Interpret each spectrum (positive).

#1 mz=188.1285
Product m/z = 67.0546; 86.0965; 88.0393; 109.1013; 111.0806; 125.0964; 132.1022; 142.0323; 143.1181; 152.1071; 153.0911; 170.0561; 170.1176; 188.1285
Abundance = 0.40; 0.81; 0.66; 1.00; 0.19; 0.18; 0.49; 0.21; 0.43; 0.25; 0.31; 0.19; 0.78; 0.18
ion = C5H7+; C5H12N+; C3H6NO2+; C8H13+; C7H11O+; C8H13O+; C6H14NO2+; -; -; C9H14NO+; C9H13O2+; -; C9H16NO2+; C9H18NO3+ (precursor)
Interpretation: C9H18NO3+; most likely C9H17NO3 as [M+H]+. No structure assigned. Class: Carboxylic acids and derivatives. Retention time: 0.7 min.

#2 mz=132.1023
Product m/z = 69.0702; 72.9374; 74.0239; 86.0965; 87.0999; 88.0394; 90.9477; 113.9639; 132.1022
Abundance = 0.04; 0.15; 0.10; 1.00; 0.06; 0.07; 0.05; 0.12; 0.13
ion = C5H9+; -; C2H4NO2+; C5H12N+; -; C3H6NO2+; -; -; C6H14NO2+ (precursor)
Interpretation: Composition C6H14NO2+; not identified further. Class: Carboxylic acids and derivatives. Possibly formed in the source. Retention time: 0.6 min.

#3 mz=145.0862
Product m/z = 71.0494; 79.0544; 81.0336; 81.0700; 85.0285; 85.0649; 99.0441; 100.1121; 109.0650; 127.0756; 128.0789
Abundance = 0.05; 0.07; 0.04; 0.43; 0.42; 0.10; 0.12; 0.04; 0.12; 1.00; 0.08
ion = C4H7O+; C6H7+; C5H5O+; C6H9+; C4H5O2+; C5H9O+; C5H7O2+; -; C7H9O+; C7H11O2+; -
Interpretation: C7H13O3+; most likely C7H12O3 as [M+H]+. No structure assigned. Retention time: 0.6 min.
Candidates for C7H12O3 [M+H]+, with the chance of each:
- 3-(oxolan-2-yl)propanoic acid, O=C(O)CCC1CCCO1 (0.06)
- 5-(2-hydroxypropyl)oxolan-2-one, CC(O)CC1CCC(=O)O1 (0.04)
- not listed (0.90)

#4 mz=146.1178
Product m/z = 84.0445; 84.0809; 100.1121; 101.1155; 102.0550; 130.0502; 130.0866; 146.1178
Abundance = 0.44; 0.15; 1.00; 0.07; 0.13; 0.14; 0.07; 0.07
ion = C4H6NO+; C5H10N+; C6H14N+; -; C4H8NO2+; -; C6H12NO2+; C7H16NO2+ (precursor)
Interpretation: Composition C7H16NO2+; not identified further. Retention time: 0.8 min.

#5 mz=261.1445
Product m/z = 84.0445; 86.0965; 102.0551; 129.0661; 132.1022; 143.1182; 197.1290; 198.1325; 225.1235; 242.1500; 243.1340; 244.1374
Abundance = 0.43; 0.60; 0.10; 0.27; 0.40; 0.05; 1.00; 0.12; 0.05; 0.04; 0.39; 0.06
ion = C4H6NO+; C5H12N+; C4H8NO2+; C5H9N2O2+; C6H14NO2+; C7H15N2O+; C10H17N2O2+; -; C11H17N2O3+; -; C11H19N2O4+; -
Interpretation: C11H21N2O5+; most likely C11H20N2O5 as [M+H]+. No structure assigned. Retention time: 0.6 min.
Candidates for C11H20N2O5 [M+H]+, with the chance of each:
- glutamylisoleucine, CCC(C)C(NC(=O)C(N)CCC(=O)O)C(=O)O (0.43)
- Glu-Leu, CC(C)CC(NC(=O)C(N)CCC(=O)O)C(=O)O (0.03)
- gamma-Glu-Ile, CCC(C)C(NC(=O)CCC(N)C(=O)O)C(=O)O (0.03)
- not listed (0.51)

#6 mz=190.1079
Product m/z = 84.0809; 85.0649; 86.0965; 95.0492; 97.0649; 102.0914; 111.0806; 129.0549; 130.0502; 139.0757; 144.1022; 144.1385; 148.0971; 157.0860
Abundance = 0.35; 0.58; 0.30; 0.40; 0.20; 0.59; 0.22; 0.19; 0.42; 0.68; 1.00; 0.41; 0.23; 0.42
ion = C5H10N+; C5H9O+; C5H12N+; C6H7O+; C6H9O+; C5H12NO+; C7H11O+; C6H9O3+; C5H8NO3+; -; C7H14NO2+; -; C6H14NO3+; -
Interpretation: Composition C8H16NO4+; not identified further. Retention time: 0.4 min.

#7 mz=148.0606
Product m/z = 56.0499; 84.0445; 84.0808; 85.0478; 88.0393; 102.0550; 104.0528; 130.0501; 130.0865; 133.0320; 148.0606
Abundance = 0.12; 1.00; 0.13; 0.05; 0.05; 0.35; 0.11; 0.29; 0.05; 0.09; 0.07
ion = C3H6N+; C4H6NO+; -; -; -; C4H8NO2+; -; C5H8NO3+; -; -; C5H10NO4+ (precursor)
Interpretation: [M+H]+, C5H9NO4, NC(CCC(=O)O)C(=O)O, glutamic acid [level 2]. Retention time: 0.3 min.

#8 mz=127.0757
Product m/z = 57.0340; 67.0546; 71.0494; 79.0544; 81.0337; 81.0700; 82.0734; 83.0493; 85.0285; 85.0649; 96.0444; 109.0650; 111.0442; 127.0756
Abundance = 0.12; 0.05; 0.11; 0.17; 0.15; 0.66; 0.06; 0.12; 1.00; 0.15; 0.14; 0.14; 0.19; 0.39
ion = C3H5O+; C5H7+; C4H7O+; C6H7+; C5H5O+; C6H9+; -; C5H7O+; C4H5O2+; C5H9O+; -; C7H9O+; C6H7O2+; C7H11O2+ (precursor)
Interpretation: Composition C7H11O2+; not identified further. Retention time: 0.6 min.

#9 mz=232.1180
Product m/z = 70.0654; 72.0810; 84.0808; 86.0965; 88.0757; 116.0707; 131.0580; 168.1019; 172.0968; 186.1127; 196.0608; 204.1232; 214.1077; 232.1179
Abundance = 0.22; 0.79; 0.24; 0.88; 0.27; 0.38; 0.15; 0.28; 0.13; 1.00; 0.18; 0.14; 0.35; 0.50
ion = C4H8N+; C4H10N+; C5H10N+; C5H12N+; C4H10NO+; C5H10NO2+; -; C9H14NO2+; C8H14NO3+; C9H16NO3+; -; C9H18NO4+; C10H16NO4+; C10H18NO5+ (precursor)
Interpretation: Composition C10H18NO5+; not identified further. Class: Carboxylic acids and derivatives. Retention time: 0.3 min.

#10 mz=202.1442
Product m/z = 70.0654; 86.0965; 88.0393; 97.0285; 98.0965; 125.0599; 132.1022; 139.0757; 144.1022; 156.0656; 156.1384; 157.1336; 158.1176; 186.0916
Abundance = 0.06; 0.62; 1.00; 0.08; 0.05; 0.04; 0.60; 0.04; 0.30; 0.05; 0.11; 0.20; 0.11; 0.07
ion = C4H8N+; C5H12N+; C3H6NO2+; C5H5O2+; C6H12N+; C7H9O2+; C6H14NO2+; C8H11O2+; C7H14NO2+; -; C9H18NO+; -; C8H16NO2+; -
Interpretation: C10H20NO3+; most likely C10H19NO3 as [M+H]+. No structure assigned. Retention time: 0.5 min.
Candidates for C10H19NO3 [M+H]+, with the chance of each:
- CC(=O)CCNC(CC(C)C)C(=O)O (in silico) (0.18)
- not listed (0.82)

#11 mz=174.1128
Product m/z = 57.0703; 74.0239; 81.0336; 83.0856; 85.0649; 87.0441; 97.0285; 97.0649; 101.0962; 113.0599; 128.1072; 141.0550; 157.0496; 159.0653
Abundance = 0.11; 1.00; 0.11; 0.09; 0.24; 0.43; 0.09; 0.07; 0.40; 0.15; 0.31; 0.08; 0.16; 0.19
ion = C4H9+; C2H4NO2+; C5H5O+; C6H11+; C5H9O+; C4H7O2+; C5H5O2+; C6H9O+; C6H13O+; C6H9O2+; C7H14NO+; -; -; -
Interpretation: C8H16NO3+; most likely C8H15NO3 as [M+H]+. No structure assigned. Class: Carboxylic acids and derivatives. Retention time: 0.6 min.
Candidates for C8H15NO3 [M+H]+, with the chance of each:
- 2-amino-4-oxooctanoic acid, CCCCC(=O)CC(N)C(=O)O (0.13)
- CC(C)CC(=O)CC(N)C(=O)O (in silico) (0.05)
- not listed (0.82)

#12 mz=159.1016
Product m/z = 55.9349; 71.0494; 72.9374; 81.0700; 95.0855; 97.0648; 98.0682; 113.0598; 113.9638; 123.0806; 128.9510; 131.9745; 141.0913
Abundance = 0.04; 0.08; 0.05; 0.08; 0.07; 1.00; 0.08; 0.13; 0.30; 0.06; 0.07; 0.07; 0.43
ion = -; C4H7O+; -; C6H9+; C7H11+; C6H9O+; -; C6H9O2+; -; C8H11O+; -; -; C8H13O2+
Interpretation: C8H15O3+; most likely C8H14O3 as [M+H]+. No structure assigned. Retention time: 0.7 min.

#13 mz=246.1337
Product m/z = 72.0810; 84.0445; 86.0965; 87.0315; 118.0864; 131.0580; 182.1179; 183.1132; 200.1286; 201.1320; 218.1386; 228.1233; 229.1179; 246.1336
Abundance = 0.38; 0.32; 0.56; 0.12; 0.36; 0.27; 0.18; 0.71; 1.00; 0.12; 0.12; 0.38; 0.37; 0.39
ion = C4H10N+; C4H6NO+; C5H12N+; -; C5H12NO2+; -; C10H16NO2+; -; C10H18NO3+; -; C10H20NO4+; C11H18NO4+; -; C11H20NO5+ (precursor)
Interpretation: Composition C11H20NO5+; not identified further. Retention time: 0.4 min.

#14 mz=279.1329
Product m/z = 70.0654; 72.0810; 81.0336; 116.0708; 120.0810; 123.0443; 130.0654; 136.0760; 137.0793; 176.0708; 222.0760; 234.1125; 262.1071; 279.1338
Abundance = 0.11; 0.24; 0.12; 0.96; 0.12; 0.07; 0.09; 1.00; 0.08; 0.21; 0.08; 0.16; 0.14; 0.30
ion = C4H8N+; C4H10N+; -; C5H10NO2+; C8H10N+; -; C9H8N+; C8H10NO+; -; C10H10NO2+; -; C13H16NO3+; C14H16NO4+; C14H19N2O4+ (precursor)
Interpretation: [M+H]+ of C14H18N2O4. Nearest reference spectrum tyrosyl-proline, NC(Cc1ccc(O)cc1)C(=O)N1CCCC1C(=O)O; the fit is partial, so an isomer is as likely. Retention time: 0.7 min.

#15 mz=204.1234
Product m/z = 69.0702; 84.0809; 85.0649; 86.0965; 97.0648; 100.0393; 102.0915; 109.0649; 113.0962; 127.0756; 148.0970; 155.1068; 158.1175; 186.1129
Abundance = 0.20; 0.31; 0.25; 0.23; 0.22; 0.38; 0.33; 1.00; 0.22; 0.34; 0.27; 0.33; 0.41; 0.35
ion = C5H9+; C5H10N+; C5H9O+; C5H12N+; C6H9O+; C4H6NO2+; C5H12NO+; C7H9O+; C7H13O+; C7H11O2+; C6H14NO3+; -; C8H16NO2+; C9H16NO3+
Interpretation: Composition C9H18NO4+; not identified further. Retention time: 0.7 min.

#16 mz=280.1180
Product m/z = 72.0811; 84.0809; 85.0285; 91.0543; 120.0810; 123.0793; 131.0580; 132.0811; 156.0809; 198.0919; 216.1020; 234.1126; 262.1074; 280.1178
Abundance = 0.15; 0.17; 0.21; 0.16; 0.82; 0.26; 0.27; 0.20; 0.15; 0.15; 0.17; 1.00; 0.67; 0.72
ion = C4H10N+; C5H10N+; C4H5O2+; C7H7+; C8H10N+; -; -; C9H10N+; C11H10N+; C13H12NO+; C13H14NO2+; C13H16NO3+; C14H16NO4+; C14H18NO5+ (precursor)
Interpretation: Composition C14H18NO5+; not identified further. Class: Carboxylic acids and derivatives. Retention time: 0.6 min.

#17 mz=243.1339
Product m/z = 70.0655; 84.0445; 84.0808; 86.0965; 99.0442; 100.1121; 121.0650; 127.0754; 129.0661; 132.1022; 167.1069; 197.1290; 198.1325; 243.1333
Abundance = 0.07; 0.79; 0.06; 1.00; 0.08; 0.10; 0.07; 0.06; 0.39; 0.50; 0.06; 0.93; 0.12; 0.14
ion = C4H8N+; C4H6NO+; C5H10N+; C5H12N+; -; C6H14N+; -; -; C5H9N2O2+; C6H14NO2+; -; C10H17N2O2+; -; C11H19N2O4+ (precursor)
Interpretation: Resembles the [M+H]+ spectrum of Pyroglutamylvaline (CC(C)C(NC(=O)C1CCC(=O)N1)C(=O)O, m/z 229.1183); the precursor differs by +CH2. So [M+H]+ of C11H18N2O4. Most simply one more CH2 (methylated form or homolog), position undetermined. The formula is firmer than the structure. Retention time: 0.6 min.

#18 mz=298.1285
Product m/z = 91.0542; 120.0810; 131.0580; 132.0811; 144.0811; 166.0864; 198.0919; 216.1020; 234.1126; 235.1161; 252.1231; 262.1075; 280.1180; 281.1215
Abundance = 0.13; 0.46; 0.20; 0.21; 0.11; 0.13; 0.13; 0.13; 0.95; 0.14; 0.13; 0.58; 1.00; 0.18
ion = C7H7+; C8H10N+; -; C9H10N+; C10H10N+; C9H12NO2+; C13H12NO+; C13H14NO2+; C13H16NO3+; -; C13H18NO4+; C14H16NO4+; C14H18NO5+; -
Interpretation: Level 3: related to the [M+H]+ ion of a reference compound, O=CC(NC(Cc1ccccc1)C(=O)O)C(O)C(O)C(O)CO, with -CH2O (-30.0106 Da). Formula C14H19NO6, [M+H]+. The link is tentative. Retention time: 0.5 min.

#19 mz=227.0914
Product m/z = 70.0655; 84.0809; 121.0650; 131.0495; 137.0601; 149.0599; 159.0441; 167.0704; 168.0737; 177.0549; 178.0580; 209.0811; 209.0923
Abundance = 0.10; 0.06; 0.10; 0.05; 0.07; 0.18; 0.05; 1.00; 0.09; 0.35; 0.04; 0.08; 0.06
ion = -; -; C8H9O+; C9H7O+; C8H9O2+; C9H9O2+; C10H7O2+; C9H11O3+; -; C10H9O3+; -; C11H13O4+; -
Interpretation: C11H15O5+; most likely C11H14O5 as [M+H]+. No structure assigned. Retention time: 0.4 min.

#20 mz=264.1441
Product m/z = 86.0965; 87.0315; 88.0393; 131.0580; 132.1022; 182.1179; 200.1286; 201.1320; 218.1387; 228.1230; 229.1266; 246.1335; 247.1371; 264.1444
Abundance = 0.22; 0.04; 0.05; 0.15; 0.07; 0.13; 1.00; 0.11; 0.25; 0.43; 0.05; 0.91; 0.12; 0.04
ion = C5H12N+; -; C3H6NO2+; -; C6H14NO2+; C10H16NO2+; C10H18NO3+; -; C10H20NO4+; C11H18NO4+; -; C11H20NO5+; -; C11H22NO6+ (precursor)
Interpretation: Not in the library, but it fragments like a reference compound (CC(C)CC(NC(C=O)C(O)C(O)C(O)CO)C(=O)O) offset by -30.0106 = -CH2O. Likely C11H21NO6, observed as [M+H]+. The link is tentative. Retention time: 0.4 min.

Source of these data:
Organism: Homo sapiens
Acquired on: Q Exactive
Study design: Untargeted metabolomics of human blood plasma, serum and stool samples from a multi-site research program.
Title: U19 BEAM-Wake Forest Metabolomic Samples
Tags: Serum, Plasma, Fecal
